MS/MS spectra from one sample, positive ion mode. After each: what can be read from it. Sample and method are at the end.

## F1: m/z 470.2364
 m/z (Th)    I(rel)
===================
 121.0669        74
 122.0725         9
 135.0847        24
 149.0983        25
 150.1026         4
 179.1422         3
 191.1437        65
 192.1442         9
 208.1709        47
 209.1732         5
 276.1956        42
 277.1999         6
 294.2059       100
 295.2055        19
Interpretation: Likely formula C23H35NO9 ([M+H]+, ion C23H36NO9+). Retention time: 245 s.
Peaks:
m/z 121.0669 C8H9O+
m/z 149.0983 C10H13O+
m/z 191.1437 C13H19O+
m/z 208.1709 C13H22NO+
m/z 276.1956 C17H26NO2+
m/z 294.2059 C17H28NO3+
m/z 295.2055 C21H27O+

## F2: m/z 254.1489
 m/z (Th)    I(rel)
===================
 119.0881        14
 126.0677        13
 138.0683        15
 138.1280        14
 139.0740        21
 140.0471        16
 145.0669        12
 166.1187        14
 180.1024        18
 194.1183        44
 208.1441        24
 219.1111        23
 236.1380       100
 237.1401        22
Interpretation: Formula C12H19N3O3 ([M+H]+), rings plus double bonds: 5. No structure assigned. Retention time: 214 s.
Peaks:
m/z 126.0677 C5H8N3O+
m/z 138.1280 C9H16N+
m/z 140.0471 C5H6N3O2+
m/z 145.0669 C10H9O+
m/z 166.1187 C5H16N3O3+ loss of C7H4
m/z 180.1024 C10H14NO2+ loss of C2H6N2O
m/z 194.1183 C11H16NO2+ loss of CH4N2O
m/z 208.1441 C11H18N3O+ loss of CH2O2
m/z 236.1380 C12H18N3O2+ loss of H2O

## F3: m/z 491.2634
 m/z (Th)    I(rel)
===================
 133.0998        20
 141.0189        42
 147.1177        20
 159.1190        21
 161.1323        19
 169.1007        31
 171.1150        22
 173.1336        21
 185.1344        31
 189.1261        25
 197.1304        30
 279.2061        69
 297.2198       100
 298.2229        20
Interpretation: Ion formula C27H39O8+; adduct and structure open. Retention time: 219 s.
Peaks:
m/z 141.0189 C6H5O4+
m/z 147.1177 C11H15+
m/z 159.1190 C12H15+
m/z 161.1323 C12H17+
m/z 169.1007 C13H13+
m/z 173.1336 C13H17+
m/z 185.1344 C14H17+
m/z 297.2198 C21H29O+

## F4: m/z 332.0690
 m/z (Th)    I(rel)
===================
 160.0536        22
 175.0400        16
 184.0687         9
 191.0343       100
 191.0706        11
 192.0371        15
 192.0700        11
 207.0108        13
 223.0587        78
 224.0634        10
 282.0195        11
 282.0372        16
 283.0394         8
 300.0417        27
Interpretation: Likely formula C15H13N3O4S ([M+H]+, ion C15H14N3O4S+). Likely class: Benzimidazoles. Retention time: 163 s.
Chance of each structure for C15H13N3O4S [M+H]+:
COC(=O)Nc1nc2ccc(S(=O)c3ccc(O)cc3)cc2[nH]1 (15%)
none of these (85%)
Peaks:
m/z 175.0400 C10H7O3+
m/z 191.0343 C10H7O4+
m/z 191.0706 C11H11O3+
m/z 282.0372 C14H8N3O2S+ loss of CH6O2

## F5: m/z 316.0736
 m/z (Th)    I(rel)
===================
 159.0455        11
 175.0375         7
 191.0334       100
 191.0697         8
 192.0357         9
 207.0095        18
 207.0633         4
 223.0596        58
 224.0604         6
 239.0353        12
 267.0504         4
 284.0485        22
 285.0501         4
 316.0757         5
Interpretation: Level 2: Oxfendazole | C15H13N3O3S | [M+H]+ | COC(=O)Nc1nc2cc(S(=O)c3ccccc3)ccc2[nH]1. Belongs to Organoheterocyclic compounds > Benzimidazoles. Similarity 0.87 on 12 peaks. Retention time: 222 s.
Peaks:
m/z 159.0455 C10H7O2+
m/z 284.0485 C14H10N3O2S+ loss of CH4O
m/z 316.0757 precursor

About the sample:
Source given for the study: animalia
MS platform: maXis
Preparation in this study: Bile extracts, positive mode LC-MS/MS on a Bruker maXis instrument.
Material: bile
Method: positive mode LC-MS/MS, maXis
Data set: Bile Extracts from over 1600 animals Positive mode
